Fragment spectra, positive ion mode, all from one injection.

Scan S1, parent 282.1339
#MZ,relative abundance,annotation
70.066,30,C4H8N+
84.082,17,C5H10N+
89.061,19,C4H9O2+
95.050,19,C6H7O+
95.086,19,C7H11+
96.081,22,C6H10N+
104.108,21,C5H14NO+
113.060,23,C6H9O2+
122.061,16,C7H8NO+
124.076,100,C7H10NO+
134.061,28,C8H8NO+
136.076,17,C8H10NO+
137.060,46,C8H9O2+
152.071,47,C8H10NO2+
162.128,14,C11H16N+
167.082,38,
178.123,63,C11H16NO+
179.071,15,C10H11O3+
180.066,75,C9H10NO3+
190.123,48,C12H16NO+ loss of C2H4O4
208.134,45,C12H18NO2+ loss of C2H2O3
218.117,24,C13H16NO2+ loss of CH2O2 + H2O
222.023,40,
224.129,23,C12H18NO3+ loss of C2H2O2
236.129,87,C13H18NO3+ loss of CH2O2
246.113,45,C14H16NO3+ loss of 2 H2O
264.125,46,C14H18NO4+ loss of H2O
282.135,50,C14H20NO5+ (precursor)
Call: C14H20NO5+; most likely C14H19NO5 as [M+H]+. No structure assigned. Observed at 10.2 min.

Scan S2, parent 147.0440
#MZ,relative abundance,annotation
65.039,2,
69.071,3,
84.082,6,
91.055,33,C7H7+ loss of C2O2
101.060,2,
105.071,5,
119.050,87,C8H7O+ loss of CO
119.086,6,
120.053,2,
128.050,2,
129.053,7,
129.070,4,
130.087,3,
147.045,100,C9H7O2+ (precursor)
Call: The ion is C9H7O2+. Observed at 10.5 min.

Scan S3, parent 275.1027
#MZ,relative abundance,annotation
74.024,5,C2H4NO2+
81.071,5,C6H9+
93.071,3,
95.086,7,C7H11+
105.070,3,
109.065,9,C7H9O+
118.066,4,C8H8N+
119.086,5,C9H11+
130.066,11,C9H8N+
133.102,6,C10H13+
147.117,3,
156.081,5,C11H10N+
159.092,65,C10H11N2+
161.133,7,
168.081,5,C12H10N+
175.112,3,
179.144,4,
184.076,28,C12H10NO+ loss of C2H5NO3
185.108,3,
188.071,7,C11H10NO2+ loss of C3H5NO2
193.123,4,
197.154,3,
202.087,100,C12H12NO2+ loss of C2H3NO2
212.071,4,
221.118,5,
229.099,5,C13H13N2O2+ loss of CH2O2
240.066,9,C14H10NO3+ loss of H2O + NH3
258.077,8,C14H12NO4+ loss of NH3
Call: C14H15N2O4+; most likely C14H14N2O4 as [M+H]+. No structure assigned. Observed at 11.0 min.
Possible structures for C14H14N2O4 [M+H]+ (probability): CC1(C(=O)O)NC(C(=O)O)Cc2c1[nH]c1ccccc21 (31%); O=C(O)CC1NC(C(=O)O)Cc2c1[nH]c1ccccc21 (in silico) (9%); 3-(1H-indol-3-yl)-2-(2-oxopropanoylamino)propanoic acid, CC(=O)C(=O)NC(Cc1c[nH]c2ccccc12)C(=O)O (in silico) (3%); not listed (57%)

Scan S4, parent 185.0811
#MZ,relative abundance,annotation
69.071,3,
71.050,7,C4H7O+
79.055,4,C6H7+
81.071,4,C6H9+
93.071,7,C7H9+ loss of C2H4O4
95.086,3,
97.065,4,C6H9O+ loss of C3H4O3
107.086,6,C8H11+ loss of CH2O4
109.065,8,C7H9O+ loss of C2H4O3
110.037,4,
111.045,3,
121.065,10,C8H9O+ loss of CH2O2 + H2O
121.102,9,
125.060,33,C7H9O2+ loss of C2H4O2
125.096,4,
139.039,2,
139.112,11,
140.107,2,
149.060,2,
149.097,5,
153.055,100,C8H9O3+ loss of CH4O
154.063,25,C8H10O3+•
155.034,2,
167.107,5,
170.058,33,C8H10O4+•
185.082,39,C9H13O4+ (precursor)
Call: C9H13O4+; most likely C9H12O4 as [M+H]+. No structure assigned. Observed at 10.8 min.

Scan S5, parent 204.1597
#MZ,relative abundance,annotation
69.071,6,C5H9+
70.066,8,C4H8N+
71.086,7,C5H11+
81.071,6,C6H9+
85.066,4,
86.097,64,C5H12N+
87.045,6,C4H7O2+
88.076,63,C4H10NO+
90.056,41,C3H8NO2+
95.086,5,C7H11+
99.081,7,C6H11O+
101.060,4,
102.055,3,
106.087,100,C4H12NO2+ loss of C6H10O
109.065,19,C7H9O+ loss of C3H13NO2
109.102,3,
123.081,5,C8H11O+ loss of C2H11NO2
132.102,6,C6H14NO2+ loss of C4H8O
138.055,3,
141.092,6,C8H13O2+ loss of C2H9NO
143.107,35,C8H15O2+ loss of C2H7NO
146.060,5,
158.118,50,C8H16NO2+ loss of C2H6O
159.081,5,
169.086,18,
186.150,4,C10H20NO2+ loss of H2O
188.071,8,
204.160,7,C10H22NO3+ (precursor)
Call: The ion is C10H22NO3+. Observed at 10.4 min.

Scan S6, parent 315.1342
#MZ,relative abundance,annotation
70.066,9,C4H8N+
82.066,65,C5H8N+
84.081,75,C5H10N+
96.081,11,C6H10N+
97.065,10,C6H9O+
108.081,8,C7H10N+
112.076,18,C6H10NO+
116.071,27,C5H10NO2+
124.076,16,C7H10NO+
130.065,12,C9H8N+
138.092,36,C8H12NO+
146.060,13,C9H8NO+
152.071,12,C8H10NO2+
158.060,27,C10H8NO+
160.076,31,C10H10NO+
170.081,100,C8H12NO3+
175.087,14,C10H11N2O+
186.092,15,C12H12NO+
188.107,65,C12H14NO+
200.108,18,C13H14NO+
251.119,9,C16H15N2O+ loss of CH2O2 + H2O
251.155,56,
269.130,18,C16H17N2O2+ loss of CH2O2
269.166,36,
271.145,9,C16H19N2O2+ loss of CO2
273.124,10,C15H17N2O3+ loss of C2H2O
297.124,17,C17H17N2O3+ loss of H2O
315.135,60,C17H19N2O4+ (precursor)
Call: The ion is C17H19N2O4+. Observed at 10.8 min.

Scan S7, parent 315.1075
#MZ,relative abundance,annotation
70.066,3,
84.082,2,
116.071,3,
137.060,4,
151.076,5,C9H11O2+
165.055,4,
167.071,2,
179.071,19,C10H11O3+
193.087,4,C11H13O3+
197.081,2,
207.066,4,C11H11O4+
209.081,15,C11H13O4+
210.089,2,
225.076,100,C11H13O5+ loss of C3H6O3
226.083,5,
251.092,17,C13H15O5+ loss of CH2O2 + H2O
Call: Best ion formula, uncertain: C14H19O8+. Observed at 10.3 min.

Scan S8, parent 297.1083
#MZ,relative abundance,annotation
72.082,24,C4H10N+
80.050,8,C5H6N+
81.071,2,
84.082,5,C5H10N+
95.086,2,
107.086,2,
109.066,2,
111.045,5,C6H7O2+
122.024,8,C6H4NO2+
123.081,3,
124.040,3,
151.050,4,
152.035,100,C7H6NO3+
165.066,5,C8H9N2O2+
170.045,2,
179.046,2,
179.119,46,C10H15N2O+
180.030,81,C8H6NO4+
196.113,4,
205.098,48,C11H13N2O2+ loss of C2H4O4
225.125,6,C11H17N2O3+ loss of C2O3
233.093,20,C12H13N2O3+ loss of CH2O2 + H2O
251.104,7,C12H15N2O4+ loss of CH2O2
252.099,3,
261.151,2,
279.098,3,
280.095,2,
Call: C13H17N2O6+; most likely C13H16N2O6 as [M+H]+. No structure assigned. Observed at 10.6 min.

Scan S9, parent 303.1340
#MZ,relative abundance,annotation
72.082,5,C4H10N+
74.061,7,C3H8NO+
81.071,5,C6H9+
86.097,12,C5H12N+
93.071,4,C7H9+
95.086,5,C7H11+
97.065,4,C6H9O+
105.070,3,
107.086,4,C8H11+
109.102,4,C8H13+
119.086,3,
121.102,4,
132.102,7,C6H14NO2+
133.101,3,
137.060,14,C8H9O2+
144.102,23,C7H14NO2+
161.133,3,
165.091,4,
180.102,5,C10H14NO2+
213.076,8,
215.038,5,
229.134,9,C14H17N2O+ loss of C2H2O3
257.083,9,C15H13O4+ loss of CH6N2
257.129,100,C15H17N2O2+ loss of CH2O2
258.111,4,
285.076,4,
285.124,8,C16H17N2O3+ loss of H2O
303.134,8,C16H19N2O4+ (precursor)
Call: Best ion formula, uncertain: C16H19N2O4+. Observed at 11.0 min.

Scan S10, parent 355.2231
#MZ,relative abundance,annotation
70.066,14,C4H8N+
81.071,5,C6H9+
82.066,85,C5H8N+
84.082,100,C5H10N+
86.097,6,C5H12N+
95.050,6,C6H7O+
95.086,4,
98.061,8,C5H8NO+
109.066,6,C7H9O+
109.102,5,C8H13+
116.071,7,C5H10NO2+
121.102,4,
125.097,4,
130.087,32,C6H12NO2+
134.097,35,C9H12N+
135.100,20,
146.060,5,C9H8NO+
148.112,6,C10H14N+
174.055,20,C10H8NO2+
208.134,12,C12H18NO2+
210.149,7,C12H20NO2+
227.083,4,
228.160,6,C12H22NO3+
240.160,5,C13H22NO3+
274.181,6,C17H24NO2+ loss of CH7NO3
291.208,33,C17H27N2O2+ loss of CH2O2 + H2O
309.218,41,C17H29N2O3+ loss of CH2O2
355.218,31,
Call: Best ion formula, uncertain: C18H31N2O5+. This ion alone may not settle the call. Observed at 10.3 min.

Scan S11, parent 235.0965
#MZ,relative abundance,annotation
81.071,6,C6H9+
91.055,36,C7H7+
93.071,6,C7H9+
95.086,8,C7H11+
105.034,9,C7H5O+
107.086,6,C8H11+
109.102,6,
117.070,18,C9H9+
119.086,6,C9H11+
129.070,26,C10H9+
133.102,11,C10H13+
134.105,8,
135.081,10,C9H11O+
143.086,43,C11H11+ loss of C2H4O4
145.065,100,C10H9O+ loss of C3H6O3
152.116,6,
157.065,8,C11H9O+ loss of C2H6O3
161.096,8,C11H13O+ loss of C2H2O3
171.081,72,C12H11O+ loss of CH2O2 + H2O
175.112,8,
177.055,33,C10H9O3+ loss of C3H6O
189.091,49,C12H13O2+ loss of CH2O2
189.127,7,
191.082,8,
199.076,24,C13H11O2+ loss of 2 H2O
217.098,14,
217.124,6,
217.195,7,
Call: C13H15O4+; most likely C13H14O4 as [M+H]+. No structure assigned. Observed at 10.9 min.

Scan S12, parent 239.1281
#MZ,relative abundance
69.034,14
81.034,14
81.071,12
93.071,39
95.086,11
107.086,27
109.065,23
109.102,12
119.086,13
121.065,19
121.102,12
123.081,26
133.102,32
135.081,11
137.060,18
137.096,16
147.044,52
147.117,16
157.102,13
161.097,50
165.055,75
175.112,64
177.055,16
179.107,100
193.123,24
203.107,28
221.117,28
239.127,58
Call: Unknown. Observed at 11.0 min.

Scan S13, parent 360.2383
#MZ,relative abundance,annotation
71.050,11,C4H7O+
81.071,14,C6H9+
86.097,100,C5H12N+
93.071,22,C7H9+
95.086,12,C7H11+
105.070,10,C8H9+
107.086,10,C8H11+
119.086,8,C9H11+
121.102,9,C9H13+
123.081,17,C8H11O+
132.102,94,C6H14NO2+
133.101,41,C10H13+
137.096,7,C9H13O+
147.117,66,C11H15+
149.133,8,C11H17+
151.112,24,C10H15O+
165.128,24,C11H17O+
167.107,7,C10H15O2+
175.112,20,C12H15O+
193.123,15,C12H17O2+
208.170,7,C13H22NO+
246.080,11,
254.176,13,C14H24NO3+
260.202,32,C17H26NO+
278.212,15,C17H28NO2+ loss of CH6O4
306.208,15,C18H28NO3+ loss of 3 H2O
324.052,11,
342.062,9,
Call: C18H34NO6+; most likely C18H33NO6 as [M+H]+. No structure assigned. Class: Carboxylic acids and derivatives. Observed at 10.7 min.

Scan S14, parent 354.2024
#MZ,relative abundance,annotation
70.066,16,C4H8N+
84.082,5,C5H10N+
98.061,6,C5H8NO+
116.071,11,C5H10NO2+
126.055,8,C6H8NO2+
134.097,100,C9H12N+
151.123,2,
182.045,6,C8H8NO4+
195.114,4,C10H15N2O2+
197.129,4,C10H17N2O2+
211.145,8,C11H19N2O2+
213.124,5,C10H17N2O3+
223.109,3,
241.119,6,C11H17N2O4+
Call: Level 4: C17H27N3O5 | [M+H]+. Observed at 10.4 min.

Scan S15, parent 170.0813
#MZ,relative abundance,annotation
110.061,32,C6H8NO+ loss of C2H4O2
124.076,3,
152.071,100,C8H10NO2+ loss of H2O
170.082,34,C8H12NO3+ (precursor)
Call: C8H12NO3+; most likely C8H11NO3 as [M+H]+. No structure assigned. Observed at 10.3 min.

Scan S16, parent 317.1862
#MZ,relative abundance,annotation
84.082,100,C5H10N+
188.107,39,C12H14NO+
236.144,2,
253.171,10,C17H21N2+ loss of CH2O2 + H2O
271.181,24,C17H23N2O+ loss of CH2O2
317.187,6,C18H25N2O3+ (precursor)
Call: Best formula C18H24N2O3 as [M+H]+; not identified further. Observed at 10.4 min.

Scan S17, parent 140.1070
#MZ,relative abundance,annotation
55.055,6,C4H7+ loss of C4H7NO
57.035,5,C3H5O+ loss of C5H9N
67.055,18,C5H7+ loss of C3H7NO
69.034,7,C4H5O+ loss of C4H9N
69.071,4,C5H9+ loss of C3H5NO
70.066,39,C4H8N+ loss of C4H6O
71.050,84,C4H7O+ loss of C4H7N
71.086,8,C5H11+ loss of C3H3NO
72.058,14,
79.055,5,C6H7+ loss of C2H7NO
81.034,5,C5H5O+ loss of C3H9N
81.071,21,C6H9+ loss of C2H5NO
83.050,4,C5H7O+ loss of C3H7N
93.071,4,C7H9+ loss of CH5NO
95.050,11,C6H7O+ loss of C2H7N
95.086,82,C7H11+ loss of CH3NO
97.065,7,C6H9O+ loss of C2H5N
97.102,6,C7H13+ loss of HNCO
98.061,9,C5H8NO+ loss of C3H6
99.045,4,
99.081,7,C6H11O+ loss of C2H3N
112.113,64,C7H14N+ loss of CO
122.060,5,
123.045,4,
123.081,11,C8H11O+ loss of NH3
123.117,5,
125.084,4,
140.107,100,C8H14NO+ (precursor)
Call: The ion is C8H14NO+. Observed at 10.5 min.

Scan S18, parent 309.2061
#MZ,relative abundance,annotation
67.055,33,C5H7+
79.055,33,C6H7+
81.034,24,C5H5O+
81.071,100,C6H9+
93.071,50,C7H9+
95.050,30,C6H7O+
95.086,36,C7H11+
97.065,24,C6H9O+
99.081,72,C6H11O+
105.071,25,C8H9+
107.050,34,C7H7O+
107.086,33,C8H11+
109.065,75,C7H9O+
119.086,24,C9H11+
120.081,20,
121.102,27,C9H13+
123.081,59,C8H11O+
125.097,21,C8H13O+
131.086,30,C10H11+
133.102,23,C10H13+
135.081,27,C9H11O+
135.117,37,C10H15+
145.102,25,C11H13+
159.117,33,C12H15+
177.128,28,C12H17O+
187.112,35,
273.186,40,
291.196,62,C18H27O3+ loss of H2O
Call: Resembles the [M+H-H2O]+ spectrum of FA 18:3;O2 (m/z 293.2111); the precursor differs by +O. (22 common, 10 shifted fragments) Ion formula C18H29O4+. The formula is firmer than the structure. Observed at 10.3 min.

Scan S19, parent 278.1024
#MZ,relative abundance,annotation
70.066,3,
86.097,4,
97.065,7,C6H9O+
115.076,10,C6H11O2+
120.081,2,
136.076,4,
149.024,7,C8H5O3+
162.055,11,C9H8NO2+
163.087,3,
190.087,5,C11H12NO2+ loss of C3H4O3
203.071,5,C12H11O3+ loss of C2H5NO2
214.087,100,C13H12NO2+ loss of CH2O2 + H2O
215.090,3,
232.097,9,C13H14NO3+ loss of CH2O2
260.093,27,C14H14NO4+ loss of H2O
Call: C14H16NO5+; most likely C14H15NO5 as [M+H]+. No structure assigned. Observed at 10.2 min.

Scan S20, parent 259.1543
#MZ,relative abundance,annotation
81.071,15,C6H9+
83.050,14,C5H7O+
93.071,12,C7H9+
95.086,19,C7H11+
107.086,22,C8H11+
119.086,16,C9H11+
121.102,25,C9H13+
123.081,33,C8H11O+
123.117,21,C9H15+
125.097,18,C8H13O+
127.112,11,C8H15O+
135.081,12,C9H11O+
135.117,28,C10H15+
137.097,26,C9H13O+
139.076,25,C8H11O2+
149.133,28,C11H17+
154.123,28,
159.117,42,C12H15+
161.133,12,C12H17+ loss of CH6O5
163.112,17,C11H15O+ loss of C2H8O4
169.086,15,C9H13O3+ loss of C4H10O2
177.128,91,C12H17O+ loss of CH6O4
179.107,14,C11H15O2+ loss of C2H8O3
195.139,71,C12H19O2+ loss of CH2O2 + H2O
205.123,55,C13H17O2+ loss of 3 H2O
223.134,100,C13H19O3+ loss of 2 H2O
223.145,46,
241.154,19,
Call: C13H23O5+; most likely C13H22O5 as [M+H]+. No structure assigned. Observed at 10.5 min.

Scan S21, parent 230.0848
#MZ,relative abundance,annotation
107.086,2,
109.102,3,
136.076,65,C8H10NO+ loss of C2H6O2S
155.071,4,
164.071,2,
182.082,100,C9H12NO3+ loss of CH4S
183.085,2,
184.080,16,C9H14NOS+ loss of CH2O2
230.085,16,C10H16NO3S+ (precursor)
Call: C10H16NO3S+; most likely C10H15NO3S as [M+H]+. No structure assigned. Class: Carboxylic acids and derivatives. Observed at 10.8 min.

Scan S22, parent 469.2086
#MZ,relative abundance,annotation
70.066,5,C4H8N+
82.066,6,C5H8N+
84.082,48,C5H10N+
86.097,4,
110.072,20,C5H8N3+
116.071,3,
120.081,4,C8H10N+
130.087,3,
140.107,4,
156.077,30,C6H10N3O2+
157.081,4,
184.074,6,
186.092,4,
186.113,8,C9H16NO3+
191.082,8,C10H11N2O2+
217.098,19,C12H13N2O2+
235.108,100,C12H15N2O3+
304.192,4,
306.208,3,
318.207,4,
340.194,16,C21H26NO3+
387.266,7,
405.275,3,
422.301,18,
423.305,11,
433.272,7,
450.298,4,
451.280,6,
Call: The ion is C24H29N4O6+. Observed at 10.5 min.

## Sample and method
Organism or sample type: Mus musculus
Acquired on: Q-Exactive
Study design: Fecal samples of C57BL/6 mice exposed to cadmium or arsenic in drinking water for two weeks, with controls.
Sample: medium: drinking water; strain: C57BL/6; method: nanoLC Q-Exactive positive DDA; time: 2 weeks exposure; material: feces
Study: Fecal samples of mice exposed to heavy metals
